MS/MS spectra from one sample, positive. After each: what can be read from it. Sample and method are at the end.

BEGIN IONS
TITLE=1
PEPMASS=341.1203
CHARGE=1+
93.0096 1
117.0536 1
139.0001 3 C4H4NaO4+
139.0725 2
157.0470 9 C5H10NaO4+
157.0837 3 C6H14NaO3+
225.0730 26 C9H14NaO5+
255.0473 50 C9H12NaO7+ (C5H10O lost)
255.0832 23 C10H16NaO6+ (C4H6O2 lost)
267.1386 1
295.1340 1
341.1210 100 C14H22NaO8+ (precursor)
END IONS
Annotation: C14H22NaO8+; most likely C14H22O8 as [M+Na]+. No structure assigned. Estimated probability 0.99. Retention 9.0 min.

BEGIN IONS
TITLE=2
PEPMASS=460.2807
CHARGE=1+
59.0490 1 C3H7O+
102.0659 2 C3H8N3O+
117.0545 12 C5H9O3+
135.0803 1 C9H11O+
163.1113 1 C11H15O+
173.0961 1 C12H13O+
187.1115 1 C13H15O+
207.1373 1 C13H19O2+
223.1320 1 C13H19O3+
341.2115 1 C22H29O3+
364.2271 2 C24H30NO2+ (CH8N2O3 lost)
382.2377 2 C24H32NO3+ (CH6N2O2 lost)
400.2485 1 C24H34NO4+ (CH4N2O lost)
418.2589 4 C24H36NO5+ (CH2N2 lost)
419.2621 1
442.2681 2 C25H36N3O4+ (H2O lost)
443.2536 3 C25H35N2O5+ (NH3 lost)
460.2805 100 C25H38N3O5+ (precursor)
END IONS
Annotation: The ion is C25H38N3O5+. Estimated probability 0.97. Retention 8.4 min.

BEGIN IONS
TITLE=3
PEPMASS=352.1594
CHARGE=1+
117.0541 6 C5H9O3+
159.0647 100 C7H11O4+
246.0943 10
248.0952 5
260.0913 6
282.1591 5
292.1169 6
292.1519 6
306.1679 6
320.1140 7
320.1483 8
334.1647 16
END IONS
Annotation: The ion is C14H26NO9+. Estimated probability 0.98. Retention 9.3 min.
Chance of each structure for C14H22O9 [M+NH4]+: [2-acetyloxy-3-(2,3-diacetyloxypropoxy)propyl] acetate, CC(=O)OCC(COCC(COC(C)=O)OC(C)=O)OC(C)=O 0.24; CC(=O)OCC(COC(C)=O)OC(COC(C)=O)COC(C)=O 0.14; CC(=O)OCC(COC(C)=O)OCC(COC(C)=O)OC(C)=O 0.04; none of these 0.58

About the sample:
Source given for the study: environmental samples
Mass spectrometer: Q Exactive
Preparation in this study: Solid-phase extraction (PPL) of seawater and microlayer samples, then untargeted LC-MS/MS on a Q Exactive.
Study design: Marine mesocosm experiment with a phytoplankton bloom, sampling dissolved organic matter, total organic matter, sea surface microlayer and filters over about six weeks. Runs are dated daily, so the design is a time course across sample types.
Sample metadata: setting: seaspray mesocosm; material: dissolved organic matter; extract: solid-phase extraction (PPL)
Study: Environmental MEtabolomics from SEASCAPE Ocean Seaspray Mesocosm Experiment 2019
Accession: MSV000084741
